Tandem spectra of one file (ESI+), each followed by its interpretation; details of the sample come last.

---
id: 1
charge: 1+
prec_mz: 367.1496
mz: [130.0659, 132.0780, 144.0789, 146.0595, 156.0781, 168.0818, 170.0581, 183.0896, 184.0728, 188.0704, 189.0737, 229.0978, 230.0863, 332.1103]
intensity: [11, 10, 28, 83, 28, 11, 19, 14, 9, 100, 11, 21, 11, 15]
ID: C17H22N2O7, [M+H]+: 1-beta-D-Glucopyranosyl-L-tryptophan or an isomer (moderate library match). OC1C(CO)OC(n2cc(CC(N)C(=O)O)c3ccccc32)C(O)C1O. Class: Nucleoside and nucleotide analogues. RT = 0.8 min.
Peak formulas, by exact mass: 144.0789 = C10H10N+; 146.0595 = C9H8NO+; 170.0581 = C11H8NO+ (loss of C6H15NO6); 183.0896 = C12H11N2+ (loss of C5H12O7); 188.0704 = C11H10NO2+ (loss of C6H13NO5); 332.1103 = C17H18NO6+ (loss of H2O + NH3)

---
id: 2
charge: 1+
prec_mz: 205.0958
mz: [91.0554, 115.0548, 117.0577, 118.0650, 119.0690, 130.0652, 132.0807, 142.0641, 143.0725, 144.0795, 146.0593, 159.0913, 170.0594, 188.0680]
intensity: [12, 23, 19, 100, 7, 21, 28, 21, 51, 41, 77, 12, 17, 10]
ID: Putatively Tryptophan (C11H12N2O2, [M+H]+): NC(Cc1c[nH]c2ccccc12)C(=O)O. Compound class: Organoheterocyclic compounds / Indoles and derivatives. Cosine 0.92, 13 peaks. RT = 0.8 min.
Peak formulas, by exact mass: 118.0650 = C8H8N+ (loss of C3H5NO2); 130.0652 = C9H8N+ indolylmethyl (quinolinium); 132.0807 = C9H10N+ (loss of C2H3NO2); 142.0641 = C10H8N+ (loss of CH5NO2); 144.0795 = C10H10N+ (loss of CH3NO2); 146.0593 = C9H8NO+ (loss of C2H5NO); 159.0913 = C10H11N2+ tryptophan immonium; 170.0594 = C11H8NO+ (loss of H2O + NH3); 188.0680 = C11H10NO2+ (loss of NH3)

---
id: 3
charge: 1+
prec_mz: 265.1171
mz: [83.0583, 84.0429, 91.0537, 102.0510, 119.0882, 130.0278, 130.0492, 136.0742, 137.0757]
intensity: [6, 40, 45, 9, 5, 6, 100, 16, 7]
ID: Level 2: Phenylacetylglutamine | C13H16N2O4 | [M+H]+ | NC(=O)CCC(NC(=O)Cc1ccccc1)C(=O)O. (Organic acids and derivatives > Carboxylic acids and derivatives). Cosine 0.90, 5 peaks. RT = 1.6 min.
Peak formulas, by exact mass: 84.0429 = C4H6NO+ (loss of C9H11NO3); 91.0537 = C7H7+ benzyl/tropylium; 130.0492 = C5H8NO3+ (loss of C8H9NO); 136.0742 = C8H10NO+ (loss of C5H7NO3)

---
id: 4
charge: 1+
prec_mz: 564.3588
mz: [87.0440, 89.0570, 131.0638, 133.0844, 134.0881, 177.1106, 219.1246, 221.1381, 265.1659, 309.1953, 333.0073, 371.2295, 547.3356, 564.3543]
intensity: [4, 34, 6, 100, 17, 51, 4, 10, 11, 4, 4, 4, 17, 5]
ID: Best structure, with high confidence: dodecaethylene glycol, OCCOCCOCCOCCOCCOCCOCCOCCOCCOCCOCCOCCO (C24H50O13, [M+NH4]+). Likely class: Organooxygen compounds. (p = 0.92). RT = 3.3 min.
Peak formulas, by exact mass: 87.0440 = C4H7O2+; 133.0844 = C6H13O3+; 177.1106 = C8H17O4+; 221.1381 = C10H21O5+; 564.3543 = C24H54NO13+ (precursor)
Possible structures for C24H50O13 [M+NH4]+ (probability): 92% dodecaethylene glycol, OCCOCCOCCOCCOCCOCCOCCOCCOCCOCCOCCOCCO; 8% none of these

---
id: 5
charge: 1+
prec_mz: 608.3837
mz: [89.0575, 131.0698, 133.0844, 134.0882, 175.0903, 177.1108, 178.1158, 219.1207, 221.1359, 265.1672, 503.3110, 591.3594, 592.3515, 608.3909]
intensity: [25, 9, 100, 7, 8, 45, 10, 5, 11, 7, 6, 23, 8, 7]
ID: Level 3: C26H54O14 | [M+NH4]+ | HO-PEG13-OH or isomer | OCCOCCOCCOCCOCCOCCOCCOCCOCCOCCOCCOCCOCCO. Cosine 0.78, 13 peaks. RT = 3.4 min.
Peak formulas, by exact mass: 133.0844 = C6H13O3+; 177.1108 = C8H17O4+; 219.1207 = C10H19O5+; 221.1359 = C10H21O5+

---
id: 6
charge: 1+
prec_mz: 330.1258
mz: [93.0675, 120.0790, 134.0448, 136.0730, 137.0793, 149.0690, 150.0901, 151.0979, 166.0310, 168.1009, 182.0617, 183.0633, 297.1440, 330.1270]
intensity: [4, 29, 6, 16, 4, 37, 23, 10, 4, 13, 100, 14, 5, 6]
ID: Neutral formula C17H19N3O2S ([M+H]+); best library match Ufiprazole, SMILES COc1ccc2[nH]c(SCc3ncc(C)c(OC)c3C)nc2c1. Compound class: Organoheterocyclic compounds / Benzimidazoles. RT = 3.7 min.
Peak formulas, by exact mass: 120.0790 = C8H10N+; 149.0690 = C8H9N2O+ (loss of C9H11NOS); 150.0901 = C9H12NO+ (loss of C8H8N2OS); 166.0310 = C8H8NOS+ (loss of C9H12N2O); 168.1009 = C9H14NO2+ (loss of C8H6N2S); 182.0617 = C9H12NOS+ (loss of C8H8N2O); 330.1270 = C17H20N3O2S+ (precursor)

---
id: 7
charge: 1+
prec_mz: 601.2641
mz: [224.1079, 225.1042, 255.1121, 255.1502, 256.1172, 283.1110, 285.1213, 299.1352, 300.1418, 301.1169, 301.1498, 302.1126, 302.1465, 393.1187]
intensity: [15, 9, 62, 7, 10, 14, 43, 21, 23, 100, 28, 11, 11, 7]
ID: Ion C33H37N4O7+, likely [M+H]+ of C33H36N4O7; structure open. Likely class: Tetrapyrroles and derivatives. (p = 0.95). RT = 3.8 min.
Peak formulas, by exact mass: 255.1121 = C15H15N2O2+; 283.1110 = C21H15O+; 285.1213 = C16H17N2O3+; 300.1418 = C14H22NO6+; 301.1169 = C16H17N2O4+; 302.1126 = C15H16N3O4+; 302.1465 = C16H20N3O3+

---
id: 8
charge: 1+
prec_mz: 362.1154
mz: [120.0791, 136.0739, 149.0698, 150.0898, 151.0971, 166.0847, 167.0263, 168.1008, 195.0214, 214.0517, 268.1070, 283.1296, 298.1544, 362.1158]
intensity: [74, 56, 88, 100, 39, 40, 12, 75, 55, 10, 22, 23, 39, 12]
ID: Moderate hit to Omeprazole sulfone, COc1ccc2[nH]c(S(=O)(=O)Cc3ncc(C)c(OC)c3C)nc2c1; C17H19N3O4S as [M+H]+. The formula is firmer than the structure. Compound class: Organoheterocyclic compounds / Benzimidazoles. RT = 3.9 min.
Peak formulas, by exact mass: 120.0791 = C8H10N+; 136.0739 = C8H10NO+; 149.0698 = C8H9N2O+; 150.0898 = C9H12NO+; 166.0847 = C9H12NO2+ (loss of C8H8N2O2S); 168.1008 = C9H14NO2+ (loss of C8H6N2O2S); 214.0517 = C9H12NO3S+ (loss of C8H8N2O); 298.1544 = C17H20N3O2+ (loss of O2S); 362.1158 = C17H20N3O4S+ (precursor)

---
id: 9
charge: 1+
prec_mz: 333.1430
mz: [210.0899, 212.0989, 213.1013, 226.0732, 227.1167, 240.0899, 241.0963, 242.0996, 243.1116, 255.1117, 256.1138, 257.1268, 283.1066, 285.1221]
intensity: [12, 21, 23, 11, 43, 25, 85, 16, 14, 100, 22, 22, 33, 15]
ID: Ion C17H21N2O5+, likely [M+H]+ of C17H20N2O5; structure open. (p = 0.90). RT = 3.9 min.
Peak formulas, by exact mass: 210.0899 = C14H12NO+ (loss of C3H9NO4); 213.1013 = C13H13N2O+ (loss of C4H8O4); 227.1167 = C14H15N2O+ (loss of C3H6O4); 241.0963 = C14H13N2O2+ (loss of C3H8O3); 243.1116 = C14H15N2O2+ (loss of C3H6O3); 255.1117 = C15H15N2O2+ (loss of C2H6O3); 257.1268 = C15H17N2O2+ (loss of C2H4O3); 283.1066 = C16H15N2O3+ (loss of CH6O2); 285.1221 = C16H17N2O3+ (loss of CH4O2)

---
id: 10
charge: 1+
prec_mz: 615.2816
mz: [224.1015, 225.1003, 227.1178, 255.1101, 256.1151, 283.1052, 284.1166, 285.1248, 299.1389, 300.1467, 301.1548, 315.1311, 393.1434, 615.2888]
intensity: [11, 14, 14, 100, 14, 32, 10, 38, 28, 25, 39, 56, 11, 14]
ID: Ion C34H39N4O7+, likely [M+H]+ of C34H38N4O7; structure open. (p = 0.94). RT = 4.1 min.
Peak formulas, by exact mass: 224.1015 = C10H14N3O3+; 225.1003 = C14H13N2O+; 227.1178 = C14H15N2O+; 255.1101 = C15H15N2O2+; 283.1052 = C16H15N2O3+; 284.1166 = C19H14N3+; 285.1248 = C21H17O+; 300.1467 = C20H18N3+; 315.1311 = C17H19N2O4+

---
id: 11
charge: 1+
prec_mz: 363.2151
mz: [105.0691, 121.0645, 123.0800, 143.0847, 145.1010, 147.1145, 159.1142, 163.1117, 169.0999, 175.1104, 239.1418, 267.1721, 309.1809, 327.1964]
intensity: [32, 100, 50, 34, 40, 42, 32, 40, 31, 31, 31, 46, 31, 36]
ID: C21H30O5, [M+H]+: Hydrocortisone or an isomer (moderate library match). CC12CCC(=O)C=C1CCC1C2C(O)CC2(C)C1CCC2(O)C(=O)CO. (Lipids and lipid-like molecules / Steroids and steroid derivatives). RT = 4.1 min.
Peak formulas, by exact mass: 105.0691 = C8H9+; 121.0645 = C8H9O+; 123.0800 = C8H11O+; 143.0847 = C11H11+; 145.1010 = C11H13+; 147.1145 = C11H15+; 163.1117 = C11H15O+; 169.0999 = C13H13+ (loss of C8H18O5); 175.1104 = C12H15O+ (loss of C9H16O4); 267.1721 = C19H23O+ (loss of C2H8O4); 309.1809 = C21H25O2+ (loss of 3 H2O)

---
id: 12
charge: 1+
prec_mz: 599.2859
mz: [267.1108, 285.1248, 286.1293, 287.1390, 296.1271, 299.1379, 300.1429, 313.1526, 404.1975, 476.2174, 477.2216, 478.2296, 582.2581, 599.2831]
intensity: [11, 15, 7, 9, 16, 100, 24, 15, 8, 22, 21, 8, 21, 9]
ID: Ion C34H39N4O6+, likely [M+H]+ of C34H38N4O6; structure open. Likely class: Tetrapyrroles and derivatives. (p = 0.95). RT = 4.7 min.
Peak formulas, by exact mass: 267.1108 = C16H15N2O2+; 285.1248 = C21H17O+; 296.1271 = C18H18NO3+; 299.1379 = C17H19N2O3+; 313.1526 = C18H21N2O3+; 404.1975 = C29H26NO+ (loss of C5H13N3O5); 478.2296 = C27H32N3O5+ (loss of C7H7NO); 582.2581 = C34H36N3O6+ (loss of NH3); 599.2831 = C34H39N4O6+ (precursor)

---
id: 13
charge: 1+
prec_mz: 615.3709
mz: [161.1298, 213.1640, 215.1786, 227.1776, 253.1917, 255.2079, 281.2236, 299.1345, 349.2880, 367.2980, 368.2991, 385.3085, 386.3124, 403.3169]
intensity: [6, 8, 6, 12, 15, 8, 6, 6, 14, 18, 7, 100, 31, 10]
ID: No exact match. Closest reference: Cholic acid glucuronide, CC(CCC(=O)O)C1CCC2C3C(O)CC4CC(OC5OC(C(=O)O)C(O)C(O)C5O)CCC4(C)C3CC(O)C12C ([M+H]+ 585.3269), shifted by +30.0470 (+C2H6). Formula C32H54O11, [M+H]+. The scaffold is a hypothesis. RT = 4.7 min.
Peak formulas, by exact mass: 213.1640 = C16H21+; 215.1786 = C16H23+; 227.1776 = C17H23+; 255.2079 = C19H27+; 385.3085 = C26H41O2+; 403.3169 = C26H43O3+

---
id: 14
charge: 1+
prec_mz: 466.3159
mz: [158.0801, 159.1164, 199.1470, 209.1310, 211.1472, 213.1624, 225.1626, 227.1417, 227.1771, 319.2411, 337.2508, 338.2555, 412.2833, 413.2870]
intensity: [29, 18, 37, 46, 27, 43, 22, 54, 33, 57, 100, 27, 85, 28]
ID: [M+H]+ of glycocholic acid (C26H43NO6); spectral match. CC(CCC(=O)NCC(=O)O)C1CCC2C3C(O)CC4CC(O)CCC4(C)C3CC(O)C12C. (Lipids and lipid-like molecules > Steroids and steroid derivatives). RT = 4.8 min.
Peak formulas, by exact mass: 158.0801 = C7H12NO3+; 159.1164 = C12H15+; 199.1470 = C15H19+; 209.1310 = C16H17+; 211.1472 = C16H19+; 213.1624 = C16H21+; 225.1626 = C17H21+; 227.1417 = C16H19O+; 227.1771 = C17H23+; 319.2411 = C24H31+ (loss of C2H13NO6); 337.2508 = C24H33O+ (loss of C2H11NO5); 412.2833 = C26H38NO3+ (loss of 3 H2O)

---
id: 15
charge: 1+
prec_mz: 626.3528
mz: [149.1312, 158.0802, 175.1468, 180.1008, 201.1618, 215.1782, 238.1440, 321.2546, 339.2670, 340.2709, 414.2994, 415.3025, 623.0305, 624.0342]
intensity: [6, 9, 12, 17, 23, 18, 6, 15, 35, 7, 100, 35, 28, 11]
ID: Ion C32H52NO11+, likely [M+H]+ of C32H51NO11; structure open. Likely class: Steroids and steroid derivatives. (p = 0.93). RT = 4.8 min.
Peak formulas, by exact mass: 149.1312 = C11H17+; 158.0802 = C7H12NO3+; 175.1468 = C13H19+; 180.1008 = C10H14NO2+; 201.1618 = C15H21+; 215.1782 = C16H23+; 321.2546 = C24H33+; 339.2670 = C24H35O+; 414.2994 = C26H40NO3+
Possible structures for C32H51NO11 [M+H]+ (probability): 23% Glycochenodeoxycholic acid 3-glucuronide, CC(CCC(=O)NCC(=O)O)C1CCC2C3C(O)CC4CC(OC5OC(C(=O)O)C(O)C(O)C5O)CCC4(C)C3CCC12C; 13% CC(CCC(=O)NCC(=O)O)C1CCC2C3CCC4CC(OC5OC(C(=O)O)C(O)C(O)C5O)CCC4(C)C3CC(O)C12C (in silico); 64% none of these

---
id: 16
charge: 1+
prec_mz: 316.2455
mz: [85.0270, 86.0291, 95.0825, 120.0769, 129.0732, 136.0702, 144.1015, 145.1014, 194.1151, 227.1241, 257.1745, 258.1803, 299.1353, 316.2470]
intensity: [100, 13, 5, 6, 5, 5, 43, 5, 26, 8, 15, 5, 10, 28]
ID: CAR 10:0, C17H33NO4, [M+H]+; acylcarnitine by its class-specific fragments. RT = 4.9 min.
Peak formulas, by exact mass: 85.0270 = C4H5O2+; 144.1015 = C7H14NO2+ (loss of C10H20O2); 145.1014 = C11H13+ (loss of C6H21NO4); 257.1745 = C14H25O4+ (loss of C3H9N); 316.2470 = C17H34NO4+ (precursor)

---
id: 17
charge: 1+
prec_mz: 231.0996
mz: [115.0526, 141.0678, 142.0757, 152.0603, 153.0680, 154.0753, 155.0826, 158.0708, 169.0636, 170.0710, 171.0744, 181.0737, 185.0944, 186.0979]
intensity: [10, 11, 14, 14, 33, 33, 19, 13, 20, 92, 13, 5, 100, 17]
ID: Ion C14H15O3+, likely [M+H]+ of C14H14O3; structure open. Likely class: Naphthalenes. (p = 0.97). RT = 5.0 min.
Peak formulas, by exact mass: 115.0526 = C9H7+ (loss of C5H8O3); 141.0678 = C11H9+ (loss of C3H6O3); 153.0680 = C12H9+ (loss of C2H6O3); 169.0636 = C12H9O+ (loss of C2H6O2); 185.0944 = C13H13O+ (loss of CH2O2)

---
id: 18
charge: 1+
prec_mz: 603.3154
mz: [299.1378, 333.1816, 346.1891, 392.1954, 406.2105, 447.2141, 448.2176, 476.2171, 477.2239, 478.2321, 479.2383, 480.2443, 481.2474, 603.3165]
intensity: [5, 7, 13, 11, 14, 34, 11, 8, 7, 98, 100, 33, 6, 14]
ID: Ion C34H43N4O6+, likely [M+H]+ of C34H42N4O6; structure open. Likely class: Tetrapyrroles and derivatives. (p = 0.97). RT = 5.0 min.
Peak formulas, by exact mass: 299.1378 = C17H19N2O3+; 333.1816 = C23H25O2+; 346.1891 = C22H24N3O+; 447.2141 = C28H31O5+ (loss of C6H12N4O); 477.2239 = C29H33O6+ (loss of C5H10N4); 479.2383 = C29H35O6+ (loss of C5H8N4); 603.3165 = C34H43N4O6+ (precursor)

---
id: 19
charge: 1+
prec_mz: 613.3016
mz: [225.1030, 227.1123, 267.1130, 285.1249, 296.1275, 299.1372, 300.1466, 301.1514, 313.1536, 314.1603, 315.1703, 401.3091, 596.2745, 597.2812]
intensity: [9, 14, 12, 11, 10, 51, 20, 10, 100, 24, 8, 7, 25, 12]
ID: Ion C35H41N4O6+, likely [M+H]+ of C35H40N4O6; structure open. Likely class: Tetrapyrroles and derivatives. (p = 0.94). RT = 5.1 min.
Peak formulas, by exact mass: 227.1123 = C9H15N4O3+; 285.1249 = C21H17O+; 296.1275 = C18H18NO3+; 299.1372 = C17H19N2O3+; 300.1466 = C20H18N3+; 313.1536 = C18H21N2O3+; 596.2745 = C35H38N3O6+ (loss of NH3)
Possible structures for C35H40N4O6 [M+H]+ (probability): 13% C=CC1=C(C)C(=Cc2[nH]c(CC3N=C(C=C4NC(=O)C(C)=C4C=C)C(C)=C3CCC(=O)OC)c(CCC(=O)OC)c2C)NC1=O (in silico); 87% none of these

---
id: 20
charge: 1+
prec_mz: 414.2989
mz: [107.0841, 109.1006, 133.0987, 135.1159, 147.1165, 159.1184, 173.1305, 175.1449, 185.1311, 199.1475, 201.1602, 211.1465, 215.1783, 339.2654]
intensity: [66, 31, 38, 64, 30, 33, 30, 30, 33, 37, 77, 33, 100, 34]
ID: Ion formula C26H40NO3+; adduct and structure open. Likely class: Steroids and steroid derivatives. Possibly formed in the source. (p = 0.97). RT = 5.3 min.
Peak formulas, by exact mass: 107.0841 = C8H11+; 109.1006 = C8H13+; 135.1159 = C10H15+; 147.1165 = C11H15+; 173.1305 = C13H17+; 185.1311 = C14H17+; 199.1475 = C15H19+; 211.1465 = C16H19+; 215.1783 = C16H23+ (loss of C10H17NO3); 339.2654 = C24H35O+ (loss of C2H5NO2)

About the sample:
Sample origin: Homo sapiens
Mass spectrometer: maXis
This injection: material: plasma
Dataset: S aureus infection biomarkers
Repository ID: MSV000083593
